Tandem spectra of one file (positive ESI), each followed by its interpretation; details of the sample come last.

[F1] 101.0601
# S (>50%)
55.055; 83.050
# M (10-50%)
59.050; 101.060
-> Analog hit: a known compound | Cc1cc(O)c(C)o1 | [M+H]+ | delta -12.0000 | -C. Formula C5H8O2, [M+H]+. Treat the relationship as a lead only. RT 547 s.
Peak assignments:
  101.060 precursor
  83.050 C5H7O+ loss of H2O
  59.050 C3H7O+ loss of C2H2O
  55.055 C4H7+ loss of CH2O2

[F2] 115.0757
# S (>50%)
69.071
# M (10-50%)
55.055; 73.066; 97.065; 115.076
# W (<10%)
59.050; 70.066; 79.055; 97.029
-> C6H11O2+; most likely C6H10O2 as [M+H]+. No structure assigned. Estimated probability 0.99. RT 531 s.
Peak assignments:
  115.076 precursor
  97.065 C6H9O+ loss of H2O
  73.066 C4H9O+ loss of C2H2O
  69.071 C5H9+ loss of CH2O2
  59.050 C3H7O+ loss of C3H4O
  55.055 C4H7+ loss of C2H4O2

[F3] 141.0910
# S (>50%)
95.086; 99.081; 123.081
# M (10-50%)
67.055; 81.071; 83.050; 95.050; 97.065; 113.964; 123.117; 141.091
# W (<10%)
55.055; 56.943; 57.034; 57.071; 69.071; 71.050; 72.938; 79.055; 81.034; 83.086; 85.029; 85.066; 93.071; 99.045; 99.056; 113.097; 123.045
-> C8H13O2+; most likely C8H12O2 as [M+H]+. No structure assigned. Estimated probability 0.82. RT 549 s.
Peak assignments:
  141.091 precursor
  123.081 C8H11O+ loss of H2O
  99.081 C6H11O+ loss of C2H2O
  99.045 C5H7O2+ loss of C3H6
  97.065 C6H9O+ loss of C2H4O
  95.086 C7H11+ loss of CH2O2
  95.050 C6H7O+ loss of C2H6O
  93.071 C7H9+ loss of CH4O2
  85.066 C5H9O+ loss of C3H4O
  85.029 C4H5O2+ loss of C4H8
  83.086 C6H11+ loss of C2H2O2
  83.050 C5H7O+ loss of C3H6O
  81.071 C6H9+ loss of C2H4O2
  81.034 C5H5O+ loss of C3H8O
  79.055 C6H7+ loss of C2H6O2
  71.050 C4H7O+ loss of C4H6O
  67.055 C5H7+ loss of C3H6O2
  57.071 C4H9+ loss of C4H4O2
  57.034 C3H5O+ loss of C5H8O
  55.055 C4H7+ loss of C4H6O2

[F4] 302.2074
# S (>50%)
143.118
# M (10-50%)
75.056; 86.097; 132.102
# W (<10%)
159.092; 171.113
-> C14H28N3O4+; most likely C14H27N3O4 as [M+H]+. No structure assigned. Estimated probability 0.99. RT 540 s.
Chance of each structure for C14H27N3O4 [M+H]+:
  Gly-Ile-Ile, CCC(C)C(NC(=O)C(NC(=O)CN)C(C)CC)C(=O)O 17%
  Gly-Leu-Ile, CCC(C)C(NC(=O)C(CC(C)C)NC(=O)CN)C(=O)O 5%
  Gly-Ile-Leu, CCC(C)C(NC(=O)CN)C(=O)NC(CC(C)C)C(=O)O 4%
  something else 74%
Peak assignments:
  171.113 C8H15N2O2+
  159.092 C10H11N2+
  143.118 C7H15N2O+
  132.102 C6H14NO2+
  86.097 C5H12N+
  75.056 C2H7N2O+

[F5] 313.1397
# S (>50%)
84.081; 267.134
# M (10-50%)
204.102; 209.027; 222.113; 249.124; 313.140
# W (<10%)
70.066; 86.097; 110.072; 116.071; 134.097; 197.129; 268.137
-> Best ion formula, uncertain: C14H21N2O6+. Estimated probability 0.58. RT 533 s.
Chance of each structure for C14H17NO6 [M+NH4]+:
  2-[[(1R)-1-carboxy-2-phenylethyl]amino]pentanedioic acid, O=C(O)CCC(NC(Cc1ccccc1)C(=O)O)C(=O)O 12%
  something else 88%
Peak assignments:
  313.140 precursor
  267.134 C13H19N2O4+ loss of CH2O2
  249.124 C13H17N2O3+ loss of CH2O2 + H2O
  222.113 C12H16NO3+ loss of C2H5NO3
  204.102 C12H14NO2+
  197.129 C10H17N2O2+
  134.097 C9H12N+
  86.097 C5H12N+
  84.081 C5H10N+
  70.066 C4H8N+

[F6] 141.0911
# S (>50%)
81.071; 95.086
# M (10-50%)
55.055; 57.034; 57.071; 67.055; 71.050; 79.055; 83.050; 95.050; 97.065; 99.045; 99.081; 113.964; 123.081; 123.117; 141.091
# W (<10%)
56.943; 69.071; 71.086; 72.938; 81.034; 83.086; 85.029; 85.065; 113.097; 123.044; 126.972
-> C8H13O2+; most likely C8H12O2 as [M+H]+. No structure assigned. Estimated probability 0.82. RT 533 s.
Peak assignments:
  141.091 precursor
  123.081 C8H11O+ loss of H2O
  113.097 C7H13O+ loss of CO
  99.081 C6H11O+ loss of C2H2O
  99.045 C5H7O2+ loss of C3H6
  97.065 C6H9O+ loss of C2H4O
  95.086 C7H11+ loss of CH2O2
  95.050 C6H7O+ loss of C2H6O
  85.065 C5H9O+ loss of C3H4O
  85.029 C4H5O2+ loss of C4H8
  83.086 C6H11+ loss of C2H2O2
  83.050 C5H7O+ loss of C3H6O
  81.071 C6H9+ loss of C2H4O2
  81.034 C5H5O+ loss of C3H8O
  79.055 C6H7+ loss of C2H6O2
  71.086 C5H11+ loss of C3H2O2
  71.050 C4H7O+ loss of C4H6O
  69.071 C5H9+ loss of C3H4O2
  67.055 C5H7+ loss of C3H6O2
  57.071 C4H9+ loss of C4H4O2
  57.034 C3H5O+ loss of C5H8O
  55.055 C4H7+ loss of C4H6O2

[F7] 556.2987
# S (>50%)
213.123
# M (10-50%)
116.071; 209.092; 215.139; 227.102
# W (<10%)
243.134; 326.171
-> C25H42N5O9+; most likely C25H41N5O9 as [M+H]+. No structure assigned. Estimated probability 0.98. RT 558 s.
Peak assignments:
  326.171 C15H24N3O5+
  213.123 C10H17N2O3+
  209.092 C10H13N2O3+
  116.071 C5H10NO2+

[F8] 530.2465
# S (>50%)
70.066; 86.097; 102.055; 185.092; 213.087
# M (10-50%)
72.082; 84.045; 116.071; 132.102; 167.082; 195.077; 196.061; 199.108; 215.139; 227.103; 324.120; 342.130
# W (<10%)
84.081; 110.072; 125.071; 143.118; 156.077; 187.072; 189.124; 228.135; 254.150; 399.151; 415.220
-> C22H36N5O10+; most likely C22H35N5O10 as [M+H]+. No structure assigned. Estimated probability 0.99. RT 531 s.
Peak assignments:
  415.220 C18H31N4O7+
  399.151 C16H23N4O8+
  342.130 C14H20N3O7+
  324.120 C14H18N3O6+
  254.150 C12H20N3O3+
  228.135 C10H18N3O3+
  227.103 C10H15N2O4+
  215.139 C10H19N2O3+
  213.087 C9H13N2O4+
  199.108 C9H15N2O3+
  196.061 C9H10NO4+
  195.077 C9H11N2O3+
  189.124 C8H17N2O3+
  187.072 C7H11N2O4+
  185.092 C8H13N2O3+
  167.082 C8H11N2O2+
  156.077 C6H10N3O2+
  143.118 C7H15N2O+
  132.102 C6H14NO2+
  125.071 C6H9N2O+
  116.071 C5H10NO2+
  110.072 C5H8N3+
  102.055 C4H8NO2+
  86.097 C5H12N+
  84.081 C5H10N+
  84.045 C4H6NO+
  72.082 C4H10N+
  70.066 C4H8N+

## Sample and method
Organism or sample type: Mus musculus
Instrument: Q-Exactive
Study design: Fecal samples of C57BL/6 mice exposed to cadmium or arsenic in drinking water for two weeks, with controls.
Material: feces
Method: nanoLC Q-Exactive positive DDA
Time: 2 weeks exposure
Medium: drinking water
Strain: C57BL/6
Project: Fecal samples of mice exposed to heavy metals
